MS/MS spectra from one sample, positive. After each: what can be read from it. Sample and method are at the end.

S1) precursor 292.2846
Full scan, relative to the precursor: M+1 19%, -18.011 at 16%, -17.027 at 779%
59.050 [100%] <C3H7O+>; 71.086 [52%] <C5H11+>; 57.070 [49%] <C4H9+>; 85.102 [44%] <C6H13+>
117.092 [16%] <C6H13O2+>; 160.032 [11%]; 135.102 [11%] <C6H15O3+>; 159.028 [8%]
57.034 [4%] <C3H5O+>; 160.025 [4%]; 182.126 [4%]; 103.060 [3%]
68.998 [3%]; 165.063 [3%]; 197.027 [3%]
Best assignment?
C16H38NO3+; most likely C16H34O3 as [M+NH4]+. No structure assigned. Estimated probability 0.94. RT 3.3 min. Collision energy 35.

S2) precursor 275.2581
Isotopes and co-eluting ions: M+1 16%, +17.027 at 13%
59.050 [100%] <C3H7O+>; 57.070 [46%] <C4H9+>; 71.086 [45%] <C5H11+>; 85.102 [34%] <C6H13+>
117.092 [4%] <C6H13O2+>; 69.070 [2%]
Which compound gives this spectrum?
C16H35O3+; most likely C16H34O3 as [M+H]+. No structure assigned. Estimated probability 0.99. RT 3.3 min. Collision energy 35.
Candidates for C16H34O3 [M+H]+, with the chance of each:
- 1-(1-decoxypropan-2-yloxy)propan-2-ol, CCCCCCCCCCOCC(C)OCC(C)O, p=11%
- CC(C)CCCC(C)CCOCC(C)OCC(C)O (in silico), p=8%
- none of these, p=81%

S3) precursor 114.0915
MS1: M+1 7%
114.092 [100%] <C6H12NO+ (precursor)>; 79.055 [16%] <C6H7+ (loss of H2O + NH3)>; 69.070 [10%] <C5H9+ (loss of CH3NO)>; 96.081 [7%] <C6H10N+ (loss of H2O)>
55.054 [4%] <C4H7+ (loss of C2H5NO)>; 97.065 [2%] <C6H9O+ (loss of NH3)>; 72.081 [2%] <C4H10N+ (loss of C2H2O)>; 86.097 [2%] <C5H12N+ (loss of CO)>
Best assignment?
Composition C6H12NO+; not identified further. Estimated probability 1.00. RT 3.3 min. Collision energy 35.

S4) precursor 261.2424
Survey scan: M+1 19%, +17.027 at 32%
59.050 [100%] <C3H7O+>; 103.076 [35%] <C5H11O2+>; 57.070 [34%] <C4H9+>; 71.086 [22%] <C5H11+>
85.101 [15%] <C6H13+>; 112.896 [13%]; 239.800 [5%]; 85.967 [5%]
240.832 [4%]; 182.838 [4%]; 141.080 [4%]
What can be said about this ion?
C15H33O3+; most likely C15H32O3 as [M+H]+. No structure assigned. Likely class: Organooxygen compounds. Estimated probability 0.97. RT 3.4 min. Collision energy 35.
Candidates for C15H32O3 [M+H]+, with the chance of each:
- 1-[2-(2-methoxyethoxy)ethoxy]decane, CCCCCCCCCCOCCOCCOC, p=45%
- none of these, p=55%

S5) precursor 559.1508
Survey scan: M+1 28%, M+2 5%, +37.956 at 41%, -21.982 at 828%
159.028 [100%] <C5H4N4NaO+>; 291.071 [92%]
Which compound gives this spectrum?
Composition C20H24N8NaO10+; not identified further. This ion alone may not settle the call. Estimated probability 0.96. RT 3.4 min. Collision energy 35.

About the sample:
Species: Vibrio cholerae
Mass spectrometer: Thermo Fusion Orbitrap
Method: hilic pos
Material: bacterial cells
Strain: N16961 background
Sample: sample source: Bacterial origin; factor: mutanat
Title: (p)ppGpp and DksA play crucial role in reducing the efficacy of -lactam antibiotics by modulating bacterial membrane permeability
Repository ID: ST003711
